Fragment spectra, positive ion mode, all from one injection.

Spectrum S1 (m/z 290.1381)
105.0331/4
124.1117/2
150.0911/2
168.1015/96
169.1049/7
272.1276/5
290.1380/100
Neutral formula C16H19NO4 ([M+H]+); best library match Benzoylecgonine, SMILES c1cccc(C(=O)OC2CC3CCC(C2C(=O)O)N3C)c1. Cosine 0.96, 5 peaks. Observed at 3.3 min.
Annotated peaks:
- 105.0331 C7H5O+ benzoyl
- 124.1117 C8H14N+
- 150.0911 C9H12NO+
- 168.1015 C9H14NO2+ from *C1CC2CCC(C1C(=O)O)N2C
- 272.1276 C16H18NO3+ (H2O lost)
- 290.1380 C16H20NO4+ precursor

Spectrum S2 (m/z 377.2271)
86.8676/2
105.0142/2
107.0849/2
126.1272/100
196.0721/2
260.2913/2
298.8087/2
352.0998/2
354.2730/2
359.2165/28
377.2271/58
Best ion formula, uncertain: C17H33N2O7+. Confidence 0.51. Observed at 1.2 min.
Chance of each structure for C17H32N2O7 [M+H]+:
- CCCC1CC(C(=O)NC(C(C)O)C2OC(O)C(O)C(O)C2O)N(C)C1, p=42%
- none of these, p=58%
Annotated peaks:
- 126.1272 C8H16N+
- 359.2165 C17H31N2O6+ (H2O lost)
- 377.2271 C17H33N2O7+ precursor

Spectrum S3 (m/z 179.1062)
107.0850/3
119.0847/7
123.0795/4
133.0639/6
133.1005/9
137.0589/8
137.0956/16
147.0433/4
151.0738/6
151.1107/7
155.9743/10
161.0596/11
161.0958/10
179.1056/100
Composition C11H15O2+; not identified further. Confidence 1.00. Observed at 1.3 min.
Annotated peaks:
- 107.0850 C8H11+ (C3H4O2 lost)
- 119.0847 C9H11+ (C2H4O2 lost)
- 123.0795 C8H11O+ (C3H4O lost)
- 133.0639 C9H9O+ (C2H6O lost)
- 133.1005 C10H13+ (CH2O2 lost)
- 137.0589 C8H9O2+ (C3H6 lost)
- 137.0956 C9H13O+ (C2H2O lost)
- 151.0738 C9H11O2+ (C2H4 lost)
- 151.1107 C10H15O+ (CO lost)
- 161.0958 C11H13O+ (H2O lost)
- 179.1056 C11H15O2+ precursor

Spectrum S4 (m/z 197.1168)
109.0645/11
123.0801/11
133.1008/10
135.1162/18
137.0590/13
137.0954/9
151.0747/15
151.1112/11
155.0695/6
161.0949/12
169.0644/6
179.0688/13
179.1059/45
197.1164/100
Composition C11H17O3+; not identified further. Confidence 1.00. Observed at 0.8 min.
Annotated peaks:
- 109.0645 C7H9O+ (C4H8O2 lost)
- 123.0801 C8H11O+ (C3H6O2 lost)
- 133.1008 C10H13+ (CH2O2 + H2O lost)
- 135.1162 C10H15+ (CH2O3 lost)
- 137.0590 C8H9O2+ (C3H8O lost)
- 137.0954 C9H13O+ (C2H4O2 lost)
- 151.0747 C9H11O2+ (C2H6O lost)
- 151.1112 C10H15O+ (CH2O2 lost)
- 155.0695 C8H11O3+ (C3H6 lost)
- 161.0949 C11H13O+ (2 H2O lost)
- 179.1059 C11H15O2+ (H2O lost)
- 197.1164 C11H17O3+ precursor

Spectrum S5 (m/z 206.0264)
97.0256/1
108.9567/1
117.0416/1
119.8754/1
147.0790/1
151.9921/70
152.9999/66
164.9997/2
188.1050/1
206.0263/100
Best ion formula, uncertain: C10H8NO2S+. Another ion of the same compound would help confirm this. Confidence 0.74. Observed at 2.4 min.
Annotated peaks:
- 151.9921 C7H4O2S+•
- 152.9999 C7H5O2S+ (C3H3N lost)
- 206.0263 C10H8NO2S+ precursor

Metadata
Acquired on: LTQ Orbitrap Elite
Run type: standard
Material: sea spray aerosol on filter
Project: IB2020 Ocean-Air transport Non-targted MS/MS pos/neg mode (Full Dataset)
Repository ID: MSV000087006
